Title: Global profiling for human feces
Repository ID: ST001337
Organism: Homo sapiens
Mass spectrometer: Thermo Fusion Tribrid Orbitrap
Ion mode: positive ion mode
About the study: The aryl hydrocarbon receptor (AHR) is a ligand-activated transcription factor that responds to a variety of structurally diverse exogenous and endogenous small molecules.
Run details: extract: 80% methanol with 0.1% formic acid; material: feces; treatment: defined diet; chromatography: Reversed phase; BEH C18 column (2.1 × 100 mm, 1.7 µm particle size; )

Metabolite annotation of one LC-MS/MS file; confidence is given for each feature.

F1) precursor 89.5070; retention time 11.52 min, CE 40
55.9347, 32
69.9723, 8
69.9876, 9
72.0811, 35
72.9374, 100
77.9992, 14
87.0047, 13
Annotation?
Not annotated.

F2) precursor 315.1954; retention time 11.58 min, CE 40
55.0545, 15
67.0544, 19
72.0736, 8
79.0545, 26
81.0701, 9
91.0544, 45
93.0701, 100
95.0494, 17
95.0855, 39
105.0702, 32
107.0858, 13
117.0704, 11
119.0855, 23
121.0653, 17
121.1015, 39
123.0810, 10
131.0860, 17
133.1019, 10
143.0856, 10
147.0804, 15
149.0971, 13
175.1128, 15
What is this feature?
The ion is C20H27O3+. (p = 1.00).
Ranked candidates for C20H26O3 [M+H]+: 0.20 4-Oxoretinoic acid, CC(C=CC1=C(C)C(=O)CCC1(C)C)=CC=CC(C)=CC(=O)O | 0.80 other
Peak formulas, by exact mass: 55.0545 C4H7+ | 67.0544 C5H7+ | 79.0545 C6H7+ | 81.0701 C6H9+ | 91.0544 C7H7+ | 93.0701 C7H9+ | 95.0494 C6H7O+ | 95.0855 C7H11+ | 105.0702 C8H9+ | 107.0858 C8H11+ | 117.0704 C9H9+ | 119.0855 C9H11+ | 121.0653 C8H9O+ | 121.1015 C9H13+ | 123.0810 C8H11O+ | 131.0860 C10H11+ | 133.1019 C10H13+ | 143.0856 C11H11+ | 147.0804 C10H11O+ | 149.0971 C10H13O+ | 175.1128 C12H15O+

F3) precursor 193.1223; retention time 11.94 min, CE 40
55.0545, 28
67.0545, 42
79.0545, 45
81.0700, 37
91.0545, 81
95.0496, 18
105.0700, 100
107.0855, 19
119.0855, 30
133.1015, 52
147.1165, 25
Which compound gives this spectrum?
The ion is C12H17O2+. (p = 1.00).
Peak formulas, by exact mass: 55.0545 C4H7+ | 67.0545 C5H7+ | 79.0545 C6H7+ | 81.0700 C6H9+ | 91.0545 C7H7+ | 95.0496 C6H7O+ loss of C6H10O | 105.0700 C8H9+ loss of C4H8O2 | 107.0855 C8H11+ loss of C4H6O2 | 119.0855 C9H11+ loss of C3H6O2 | 133.1015 C10H13+ loss of C2H4O2 | 147.1165 C11H15+ loss of CH2O2

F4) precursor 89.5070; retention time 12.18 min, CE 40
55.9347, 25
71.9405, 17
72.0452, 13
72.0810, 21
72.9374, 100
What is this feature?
No confident match or formula.

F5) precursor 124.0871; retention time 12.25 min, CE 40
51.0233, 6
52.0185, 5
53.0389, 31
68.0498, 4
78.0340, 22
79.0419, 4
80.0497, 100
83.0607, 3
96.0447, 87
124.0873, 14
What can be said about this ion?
Likely formula C6H9N3 ([M+H]+, ion C6H10N3+). (p = 0.99).
Ranked candidates for C6H9N3 [M+H]+: 0.12 benzene-1,3,5-triamine, Nc1cc(N)cc(N)c1 | 0.05 2,5-dimethylpyrimidin-4-amine, Cc1ncc(C)c(N)n1 | 0.04 2-amino-4,6-dimethylpyrimidine, Cc1cc(C)nc(N)n1 | 0.79 other
Peak formulas, by exact mass: 51.0233 C4H3+ loss of C2H7N3 | 52.0185 C3H2N+ loss of C3H8N2 | 53.0389 C4H5+ loss of C2H5N3 | 78.0340 C5H4N+ loss of CH6N2 | 80.0497 C5H6N+ loss of CH4N2 | 124.0873 C6H10N3+ (precursor)

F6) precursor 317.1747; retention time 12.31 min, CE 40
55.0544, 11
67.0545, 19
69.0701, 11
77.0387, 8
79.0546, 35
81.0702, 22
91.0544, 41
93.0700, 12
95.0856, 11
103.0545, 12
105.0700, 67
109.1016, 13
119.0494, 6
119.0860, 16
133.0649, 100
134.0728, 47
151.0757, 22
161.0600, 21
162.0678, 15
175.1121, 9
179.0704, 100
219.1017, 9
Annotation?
The ion is C19H25O4+. (p = 0.99).
Peak formulas, by exact mass: 55.0544 C4H7+ | 67.0545 C5H7+ | 69.0701 C5H9+ | 77.0387 C6H5+ | 79.0546 C6H7+ | 81.0702 C6H9+ | 91.0544 C7H7+ | 93.0700 C7H9+ | 95.0856 C7H11+ | 103.0545 C8H7+ | 105.0700 C8H9+ | 109.1016 C8H13+ | 119.0494 C8H7O+ | 119.0860 C9H11+ | 133.0649 C9H9O+ | 134.0728 C9H10O+• | 151.0757 C9H11O2+ | 161.0600 C10H9O2+ | 162.0678 C10H10O2+• | 175.1121 C12H15O+ | 179.0704 C10H11O3+ | 219.1017 C13H15O3+ loss of C6H10O

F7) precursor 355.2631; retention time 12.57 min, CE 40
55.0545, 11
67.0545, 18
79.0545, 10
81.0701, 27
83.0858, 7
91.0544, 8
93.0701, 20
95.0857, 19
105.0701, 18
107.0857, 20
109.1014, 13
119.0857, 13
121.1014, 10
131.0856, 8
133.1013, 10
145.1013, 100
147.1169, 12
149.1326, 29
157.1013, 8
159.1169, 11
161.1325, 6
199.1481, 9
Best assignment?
The ion is C24H35O2+. (p = 1.00).
Peak formulas, by exact mass: 55.0545 C4H7+ | 67.0545 C5H7+ | 79.0545 C6H7+ | 81.0701 C6H9+ | 83.0858 C6H11+ | 91.0544 C7H7+ | 93.0701 C7H9+ | 95.0857 C7H11+ | 105.0701 C8H9+ | 107.0857 C8H11+ | 109.1014 C8H13+ | 119.0857 C9H11+ | 121.1014 C9H13+ | 131.0856 C10H11+ | 133.1013 C10H13+ | 145.1013 C11H13+ | 147.1169 C11H15+ | 149.1326 C11H17+ | 157.1013 C12H13+ | 159.1169 C12H15+ | 161.1325 C12H17+ | 199.1481 C15H19+

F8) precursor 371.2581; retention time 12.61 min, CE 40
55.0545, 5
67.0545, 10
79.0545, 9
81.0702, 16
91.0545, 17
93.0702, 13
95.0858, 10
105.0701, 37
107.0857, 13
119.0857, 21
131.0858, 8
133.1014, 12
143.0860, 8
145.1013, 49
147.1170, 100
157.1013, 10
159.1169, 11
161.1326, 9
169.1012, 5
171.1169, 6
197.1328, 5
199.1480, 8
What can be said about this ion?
The ion is C24H35O3+. Class: Steroids and steroid derivatives. (p = 1.00).
Peak formulas, by exact mass: 55.0545 C4H7+ | 67.0545 C5H7+ | 79.0545 C6H7+ | 81.0702 C6H9+ | 91.0545 C7H7+ | 93.0702 C7H9+ | 95.0858 C7H11+ | 105.0701 C8H9+ | 107.0857 C8H11+ | 119.0857 C9H11+ | 131.0858 C10H11+ | 133.1014 C10H13+ | 143.0860 C11H11+ | 145.1013 C11H13+ | 147.1170 C11H15+ | 157.1013 C12H13+ | 159.1169 C12H15+ | 161.1326 C12H17+ | 169.1012 C13H13+ | 171.1169 C13H15+ | 197.1328 C15H17+ | 199.1480 C15H19+

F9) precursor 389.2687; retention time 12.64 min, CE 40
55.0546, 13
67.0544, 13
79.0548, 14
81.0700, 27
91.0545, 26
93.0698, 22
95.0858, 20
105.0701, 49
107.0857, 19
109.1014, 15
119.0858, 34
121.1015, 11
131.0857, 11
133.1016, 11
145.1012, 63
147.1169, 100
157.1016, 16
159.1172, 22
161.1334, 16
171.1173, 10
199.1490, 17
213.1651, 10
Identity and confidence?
The ion is C24H37O4+. (p = 1.00).
Ranked candidates for C24H36O4 [M+H]+: 0.20 3,12-Diketocholanic acid, CC(CCC(=O)O)C1CCC2C3CCC4CC(=O)CCC4(C)C3CC(=O)C12C | 0.80 other
Peak formulas, by exact mass: 55.0546 C4H7+ | 67.0544 C5H7+ | 79.0548 C6H7+ | 81.0700 C6H9+ | 91.0545 C7H7+ | 93.0698 C7H9+ | 95.0858 C7H11+ | 105.0701 C8H9+ | 107.0857 C8H11+ | 109.1014 C8H13+ | 119.0858 C9H11+ | 121.1015 C9H13+ | 131.0857 C10H11+ | 133.1016 C10H13+ | 145.1012 C11H13+ | 147.1169 C11H15+ | 157.1016 C12H13+ | 159.1172 C12H15+ | 161.1334 C12H17+ | 171.1173 C13H15+ | 199.1490 C15H19+ | 213.1651 C16H21+

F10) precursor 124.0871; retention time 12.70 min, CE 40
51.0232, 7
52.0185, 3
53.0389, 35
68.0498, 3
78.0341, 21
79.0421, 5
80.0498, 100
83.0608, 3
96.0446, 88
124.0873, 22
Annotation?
Likely formula C6H9N3 ([M+H]+, ion C6H10N3+). (p = 0.99).
Ranked candidates for C6H9N3 [M+H]+: 0.12 benzene-1,3,5-triamine, Nc1cc(N)cc(N)c1 | 0.05 2,5-dimethylpyrimidin-4-amine, Cc1ncc(C)c(N)n1 | 0.04 2-amino-4,6-dimethylpyrimidine, Cc1cc(C)nc(N)n1 | 0.79 other
Peak formulas, by exact mass: 51.0232 C4H3+ loss of C2H7N3 | 53.0389 C4H5+ loss of C2H5N3 | 78.0341 C5H4N+ loss of CH6N2 | 80.0498 C5H6N+ loss of CH4N2 | 124.0873 C6H10N3+ (precursor)

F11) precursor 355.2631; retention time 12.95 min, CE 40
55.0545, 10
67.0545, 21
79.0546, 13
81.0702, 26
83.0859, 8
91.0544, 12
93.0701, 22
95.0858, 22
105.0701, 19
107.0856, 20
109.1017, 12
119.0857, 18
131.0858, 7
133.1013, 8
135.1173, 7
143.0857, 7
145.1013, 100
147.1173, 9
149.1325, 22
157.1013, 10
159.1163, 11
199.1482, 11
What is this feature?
The ion is C24H35O2+. (p = 1.00).
Ranked candidates for C24H38O4 [M+H-2H2O]+: 0.17 Apocholic acid, CC(CCC(=O)O)C1CCC2=C3CCC4CC(O)CCC4(C)C3CC(O)C21C | 0.11 CC(CCC(=O)O)C1CCC2C3C(O)CC4CCC=CC4(C)C3CC(O)C12C | 0.72 other
Peak formulas, by exact mass: 55.0545 C4H7+ | 67.0545 C5H7+ | 79.0546 C6H7+ | 81.0702 C6H9+ | 83.0859 C6H11+ | 91.0544 C7H7+ | 93.0701 C7H9+ | 95.0858 C7H11+ | 105.0701 C8H9+ | 107.0856 C8H11+ | 109.1017 C8H13+ | 119.0857 C9H11+ | 131.0858 C10H11+ | 133.1013 C10H13+ | 135.1173 C10H15+ | 143.0857 C11H11+ | 145.1013 C11H13+ | 147.1173 C11H15+ | 149.1325 C11H17+ | 157.1013 C12H13+ | 159.1163 C12H15+ | 199.1482 C15H19+

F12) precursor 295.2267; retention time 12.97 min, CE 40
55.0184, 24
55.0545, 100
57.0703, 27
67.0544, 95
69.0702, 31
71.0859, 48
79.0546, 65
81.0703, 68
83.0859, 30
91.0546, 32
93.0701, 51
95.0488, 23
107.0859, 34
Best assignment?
The ion is C18H31O3+. (p = 1.00).
Peak formulas, by exact mass: 55.0184 C3H3O+ | 55.0545 C4H7+ | 57.0703 C4H9+ | 67.0544 C5H7+ | 69.0702 C5H9+ | 71.0859 C5H11+ | 79.0546 C6H7+ | 81.0703 C6H9+ | 83.0859 C6H11+ | 91.0546 C7H7+ | 93.0701 C7H9+ | 95.0488 C6H7O+ | 107.0859 C8H11+
